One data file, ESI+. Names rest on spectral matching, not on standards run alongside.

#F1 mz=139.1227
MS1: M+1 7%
25-100%: m/z 139.123 [C8H15N2+ precursor]
0-25%: m/z 68.997 70.065 [C4H8N+ (loss of C4H7N)] 81.070 [C6H9+ (loss of C2H6N2)] 94.065 [C6H8N+ (loss of C2H7N)] 96.081 [C6H10N+ (loss of C2H5N)] 97.076 [C5H9N2+ (loss of C3H6)] 98.047 98.096 [C6H12N+ (loss of C2H3N)] 110.084 111.008 111.092 [C6H11N2+ (loss of C2H4)] 122.096 [C8H12N+ (loss of NH3)] 124.100
Ion formula C8H15N2+; adduct and structure open. tR 0.2 min.

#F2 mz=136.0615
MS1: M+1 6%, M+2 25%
25-100%: m/z 136.062 [C5H6N5+ precursor]
0-25%: m/z 54.034 [C3H4N+ (loss of C2H2N4)] 68.050 91.054 95.060 96.068 109.076 119.035 [C5H3N4+ (loss of NH3)]
Ion formula C5H6N5+; adduct and structure open. tR 0.2 min.

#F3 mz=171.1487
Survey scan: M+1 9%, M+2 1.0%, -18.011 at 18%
25-100%: m/z 72.044 [C3H6NO+ (loss of C6H13N)] 72.081 [C4H10N+ (loss of C5H9NO)] 89.071 [C3H9N2O+ (loss of C6H10)] 171.149 [C9H19N2O+ precursor]
0-25%: m/z 55.054 [C4H7+] 58.065 [C3H8N+] 83.085 [C6H11+ (loss of C3H8N2O)] 86.096 [C5H12N+ (loss of C4H7NO)] 100.112 [C6H14N+ (loss of C3H5NO)] 114.128 [C7H16N+ (loss of C2H3NO)] 126.128 [C8H16N+ (loss of CH3NO)]
Likely formula C9H18N2O ([M+H]+, ion C9H19N2O+). tR 0.2 min.

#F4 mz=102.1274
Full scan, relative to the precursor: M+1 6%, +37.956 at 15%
25-100%: m/z 102.128 [C6H16N+ precursor]
0-25%: m/z 57.070 [C4H9+ (loss of C2H7N)] 58.065 [C3H8N+ (loss of C3H8)] 72.081 [C4H10N+ (loss of C2H6)] 74.096 [C4H12N+ (loss of C2H4)]
Likely formula C6H15N ([M+H]+, ion C6H16N+). Class: Organonitrogen compounds. tR 0.3 min.
Candidates for C6H15N [M+H]+, with the chance of each: Triethylamine, CCN(CC)CC: 0.45; other: 0.55

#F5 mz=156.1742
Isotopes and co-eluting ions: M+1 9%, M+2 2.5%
25-100%: m/z 156.175 [C10H22N+ precursor]
0-25%: m/z 55.055 [C4H7+] 58.065 [C3H8N+ (loss of C7H14)] 69.070 [C5H9+ (loss of C5H13N)] 72.081 [C4H10N+ (loss of C6H12)] 114.066
Ion formula C10H22N+; adduct and structure open. tR 0.3 min.

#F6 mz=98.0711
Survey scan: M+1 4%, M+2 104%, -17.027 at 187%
25-100%: m/z 81.045 [C4H5N2+ (loss of NH3)] 98.071 [C4H8N3+ precursor]
0-25%: m/z 54.034 [C3H4N+ (loss of CH4N2)] 56.050 [C3H6N+ (loss of CH2N2)] 57.045 [C2H5N2+ (loss of C2H3N)] 70.065
Ion formula C4H8N3+; adduct and structure open. tR 0.5 min.

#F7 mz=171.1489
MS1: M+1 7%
25-100%: m/z 72.044 [C3H6NO+ (loss of C6H13N)] 89.071 [C3H9N2O+ (loss of C6H10)] 171.149 [C9H19N2O+ precursor]
0-25%: m/z 55.054 [C4H7+] 58.065 [C3H8N+] 72.081 [C4H10N+ (loss of C5H9NO)] 83.085 [C6H11+ (loss of C3H8N2O)] 100.112 [C6H14N+ (loss of C3H5NO)] 114.128 [C7H16N+ (loss of C2H3NO)] 126.128 [C8H16N+ (loss of CH3NO)]
Likely formula C9H18N2O ([M+H]+, ion C9H19N2O+). tR 0.7 min.
Candidates for C9H18N2O [M+H]+, with the chance of each: 3-Cyclohexyl-1,1-dimethylurea, CN(C)C(=O)NC1CCCCC1: 0.27; other: 0.73

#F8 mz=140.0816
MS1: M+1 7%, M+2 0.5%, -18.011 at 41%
25-100%: m/z 58.029 [C2H4NO+ (loss of C4H6N2)] 98.071 [C4H8N3+ (loss of C2H2O)] 99.055 [C4H7N2O+ (loss of C2H3N)] 122.071 [C6H8N3+ (loss of H2O)] 140.082 [C6H10N3O+ precursor]
0-25%: m/z 57.045 [C2H5N2+ (loss of C4H5NO)] 81.021
Ion formula C6H10N3O+; adduct and structure open. tR 0.8 min.

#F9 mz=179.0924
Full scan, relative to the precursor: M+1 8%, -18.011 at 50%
25-100%: m/z 137.082 [C6H9N4+ (loss of C2H2O)]
0-25%: m/z 56.013 [C2H2NO+] 95.060 [C5H7N2+ (loss of C3H4N2O)] 97.040 [C4H5N2O+ (loss of C4H6N2)] 179.093 [C8H11N4O+ precursor]
Ion formula C8H11N4O+; adduct and structure open. tR 0.8 min.

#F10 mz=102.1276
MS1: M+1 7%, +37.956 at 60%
25-100%: m/z 102.128 [C6H16N+ precursor]
0-25%: m/z 57.070 [C4H9+ (loss of C2H7N)] 58.065 [C3H8N+ (loss of C3H8)] 59.061 60.064 72.081 [C4H10N+ (loss of C2H6)] 74.096 [C4H12N+ (loss of C2H4)]
Likely formula C6H15N ([M+H]+, ion C6H16N+). Class: Organonitrogen compounds. tR 0.8 min.
Candidates for C6H15N [M+H]+, with the chance of each: Triethylamine, CCN(CC)CC: 0.45; other: 0.55

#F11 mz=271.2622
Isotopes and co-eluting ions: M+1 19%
25-100%: m/z 57.070 [C4H9+] 69.070 [C5H9+] 71.086 [C5H11+] 83.085 [C6H11+] 85.101 [C6H13+] 103.075 [C5H11O2+] 117.091 [C6H13O2+] 271.263 [C17H35O2+ precursor]
0-25%: m/z 55.055 [C4H7+] 73.065 [C4H9O+] 81.070 [C6H9+] 89.060 95.085 [C7H11+] 97.101 [C7H13+]
Likely formula C17H34O2 ([M+H]+, ion C17H35O2+). tR 0.9 min.
Candidates for C17H34O2 [M+H]+, with the chance of each: Methyl hexadecanoate, CCCCCCCCCCCCCCCC(=O)OC: 0.19; other: 0.81

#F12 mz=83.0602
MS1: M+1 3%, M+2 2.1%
25-100%: m/z 55.055 56.050 [C3H6N+ (loss of HCN)] 83.060 [C4H7N2+ precursor]
0-25%: m/z 56.013
Likely formula C4H6N2 ([M+H]+, ion C4H7N2+). tR 1.1 min.
Candidates for C4H6N2 [M+H]+, with the chance of each: Fomepizole, Cc1cn[nH]c1: 0.19; 4-methylimidazole, Cc1cnc[nH]1: 0.05; N-methylpyrazole, Cn1cccn1: 0.04; 5-methyl-1H-pyrazole, Cc1ccn[nH]1: 0.03; 1-Methylimidazole, Cn1ccnc1: 0.03; other: 0.66

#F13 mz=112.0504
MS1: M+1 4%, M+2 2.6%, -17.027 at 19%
25-100%: m/z 70.053 71.037 112.050 [C4H6N3O+ precursor]
0-25%: m/z 53.998 [C2NO+ (loss of C2H6N2)] 56.050 [C3H6N+ (loss of CN2O)] 60.045 69.070 70.065 71.024 [C2H3N2O+ (loss of C2H3N)] 71.060 83.060 84.081 95.024 [C4H3N2O+ (loss of NH3)] 95.060
Best ion formula, uncertain: C4H6N3O+. tR 1.4 min.

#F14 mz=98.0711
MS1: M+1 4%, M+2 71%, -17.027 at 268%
25-100%: m/z 81.045 [C4H5N2+ (loss of NH3)] 98.071 [C4H8N3+ precursor]
0-25%: m/z 54.034 [C3H4N+ (loss of CH4N2)] 57.045 [C2H5N2+ (loss of C2H3N)] 71.060 [C3H7N2+ (loss of HCN)]
Ion formula C4H8N3+; adduct and structure open. tR 1.6 min.

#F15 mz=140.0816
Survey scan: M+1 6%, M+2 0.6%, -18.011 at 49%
25-100%: m/z 58.029 [C2H4NO+ (loss of C4H6N2)] 98.071 [C4H8N3+ (loss of C2H2O)] 99.055 [C4H7N2O+ (loss of C2H3N)] 122.071 [C6H8N3+ (loss of H2O)] 140.082 [C6H10N3O+ precursor]
0-25%: m/z 57.045 [C2H5N2+ (loss of C4H5NO)] 81.021
Ion formula C6H10N3O+; adduct and structure open. tR 1.6 min.

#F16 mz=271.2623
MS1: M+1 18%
25-100%: m/z 57.070 [C4H9+] 69.070 [C5H9+] 71.086 [C5H11+] 83.085 [C6H11+] 85.101 [C6H13+] 103.075 [C5H11O2+] 117.091 [C6H13O2+] 271.263 [C17H35O2+ precursor]
0-25%: m/z 55.054 [C4H7+] 81.070 [C6H9+] 89.060 95.085 [C7H11+] 97.065 [C6H9O+] 97.101 [C7H13+]
Likely formula C17H34O2 ([M+H]+, ion C17H35O2+). Class: Fatty Acyls. tR 1.7 min.
Candidates for C17H34O2 [M+H]+, with the chance of each: Methyl hexadecanoate, CCCCCCCCCCCCCCCC(=O)OC: 0.19; other: 0.81

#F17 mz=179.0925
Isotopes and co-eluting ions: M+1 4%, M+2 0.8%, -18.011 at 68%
25-100%: m/z 137.082 [C6H9N4+ (loss of C2H2O)]
0-25%: m/z 56.013 [C2H2NO+] 95.060 [C5H7N2+ (loss of C3H4N2O)] 97.040 [C4H5N2O+ (loss of C4H6N2)] 179.093 [C8H11N4O+ precursor]
Ion formula C8H11N4O+; adduct and structure open. tR 1.9 min.

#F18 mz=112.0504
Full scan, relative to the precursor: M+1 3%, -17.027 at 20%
25-100%: m/z 71.024 [C2H3N2O+ (loss of C2H3N)] 71.037 112.050 [C4H6N3O+ precursor]
0-25%: m/z 53.998 [C2NO+ (loss of C2H6N2)] 56.050 [C3H6N+ (loss of CN2O)] 60.045 69.070 70.040 70.053 70.065 71.060 83.060 84.081 95.024 [C4H3N2O+ (loss of NH3)]
Best ion formula, uncertain: C4H6N3O+. tR 1.9 min.

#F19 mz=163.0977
25-100%: m/z 54.034 [C3H4N+] 81.045 [C4H5N2+ (loss of C4H6N2)] 89.060 122.071 [C6H8N3+ (loss of C2H3N)] 163.098 [C8H11N4+ precursor]
0-25%: m/z 55.055 [C4H7+] 57.070 [C4H9+] 82.053 101.096 107.070 140.082
Ion formula C8H11N4+; adduct and structure open. tR 2.1 min.

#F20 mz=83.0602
25-100%: m/z 55.055 56.050 [C3H6N+ (loss of HCN)] 83.060 [C4H7N2+ precursor]
0-25%: m/z 56.013
Likely formula C4H6N2 ([M+H]+, ion C4H7N2+). tR 2.3 min.
Candidates for C4H6N2 [M+H]+, with the chance of each: Fomepizole, Cc1cn[nH]c1: 0.22; 4-methylimidazole, Cc1cnc[nH]1: 0.04; other: 0.74

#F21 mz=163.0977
25-100%: m/z 54.034 [C3H4N+] 81.045 [C4H5N2+ (loss of C4H6N2)] 122.071 [C6H8N3+ (loss of C2H3N)] 163.098 [C8H11N4+ precursor]
0-25%: m/z 55.055 [C4H7+] 57.070 [C4H9+] 82.052 89.060 140.082
Ion formula C8H11N4+; adduct and structure open. tR 2.7 min.

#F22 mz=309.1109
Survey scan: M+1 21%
25-100%: m/z 163.039 [C9H7O3+] 251.070 [C16H11O3+ (loss of C3H6O)]
0-25%: m/z 147.080 [C10H11O+]
Likely formula C19H16O4 ([M+H]+, ion C19H17O4+). Class: Coumarins and derivatives. tR 3.1 min.

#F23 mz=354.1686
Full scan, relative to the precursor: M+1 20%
25-100%: m/z 163.039 [C9H7O3+] 251.070 [C16H11O3+]
0-25%: m/z 147.080 [C10H11O+] 309.111 [C19H17O4+ (loss of C2H7N)]
Best ion formula, uncertain: C21H24NO4+. tR 3.1 min.

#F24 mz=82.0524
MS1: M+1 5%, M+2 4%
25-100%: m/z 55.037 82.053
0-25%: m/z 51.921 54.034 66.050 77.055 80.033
No confident match or formula. tR 3.5 min.

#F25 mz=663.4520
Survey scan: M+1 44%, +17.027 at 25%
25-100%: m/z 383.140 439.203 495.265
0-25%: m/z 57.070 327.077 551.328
No annotation. tR 3.8 min.

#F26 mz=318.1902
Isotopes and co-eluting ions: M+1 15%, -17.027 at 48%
25-100%: m/z 113.060 [C6H9O2+]
0-25%: m/z 55.018 [C3H3O+]
Ion formula C15H28NO6+; adduct and structure open. tR 3.8 min.

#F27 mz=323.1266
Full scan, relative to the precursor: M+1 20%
25-100%: m/z 251.070 [C16H11O3+ (loss of C4H8O)]
0-25%: m/z 73.065 [C4H9O+]
Neutral formula C20H18O4 ([M+H]+); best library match Pyranocoumarin, SMILES COC1(C)CC(c2ccccc2)c2c(c3ccccc3oc2=O)O1. Class: Coumarins and derivatives. tR 3.9 min.

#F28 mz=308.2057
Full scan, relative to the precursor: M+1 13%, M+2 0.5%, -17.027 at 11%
25-100%: m/z 101.060 [C5H9O2+]
0-25%: m/z 115.075 [C6H11O2+] 159.065 [C7H11O4+]
Ion formula C14H30NO6+; adduct and structure open. tR 3.9 min.

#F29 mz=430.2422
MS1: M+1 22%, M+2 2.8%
25-100%: m/z 123.117 [C9H15+] 159.065 [C7H11O4+] 216.123 [C10H18NO4+]
0-25%: m/z 81.070 [C6H9+] 84.081 [C5H10N+] 102.091 [C5H12NO+] 115.039 [C5H7O3+] 176.092 [C7H14NO4+] 242.138 [C12H20NO4+]
Ion formula C21H36NO8+; adduct and structure open. Class: Carboxylic acids and derivatives. tR 3.9 min.

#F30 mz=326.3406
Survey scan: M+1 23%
25-100%: m/z 326.341 [C21H44NO+ precursor]
0-25%: m/z 56.050 [C3H6N+] 57.070 [C4H9+] 71.086 [C5H11+] 74.060 [C3H8NO+] 85.101 [C6H13+] 88.076 [C4H10NO+] 98.984 102.091 [C5H12NO+] 284.331 [C19H42N+ (loss of C2H2O)] 298.310 [C19H40NO+ (loss of C2H4)]
Ion formula C21H44NO+; adduct and structure open. tR 3.9 min.

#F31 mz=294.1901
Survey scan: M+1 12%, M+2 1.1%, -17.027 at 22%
25-100%: m/z 87.044 [C4H7O2+] 101.060 [C5H9O2+] 115.075 [C6H11O2+]
0-25%: m/z 57.034 [C3H5O+] 59.049 [C3H7O+] 97.065 [C6H9O+]
Ion formula C13H28NO6+; adduct and structure open. tR 3.9 min.

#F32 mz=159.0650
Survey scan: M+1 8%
25-100%: m/z 99.044 [C5H7O2+ (loss of C2H4O2)]
0-25%: m/z 159.065 [C7H11O4+ precursor]
Ion formula C7H11O4+; adduct and structure open. tR 3.9 min.

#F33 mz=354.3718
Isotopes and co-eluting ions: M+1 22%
25-100%: m/z 354.372 [C23H48NO+ precursor]
0-25%: m/z 57.070 [C4H9+] 59.049 [C3H7O+] 69.070 [C5H9+] 71.086 [C5H11+] 74.060 [C3H8NO+] 83.085 [C6H11+] 85.101 [C6H13+] 87.044 88.076 [C4H10NO+] 101.060 102.091 [C5H12NO+] 313.329 326.341 [C21H44NO+ (loss of C2H4)]
Likely formula C23H47NO ([M+H]+, ion C23H48NO+). tR 3.9 min.
Candidates for C23H47NO [M+H]+, with the chance of each: tricosanamide, CCCCCCCCCCCCCCCCCCCCCCC(N)=O: 0.20; other: 0.80

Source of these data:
Organism: Mus musculus
Acquired on: Thermo Exactive Plus Orbitrap
Method: HILIC, positive mode
Treatment: cystine starvation plus LPS
Genotype: wild type
Material: bone marrow-derived macrophages
Time: 9 h
Sample: chromatography: HILIC; XBridge BEH Amide (150 x 2.1mm, 2.5um)
Project: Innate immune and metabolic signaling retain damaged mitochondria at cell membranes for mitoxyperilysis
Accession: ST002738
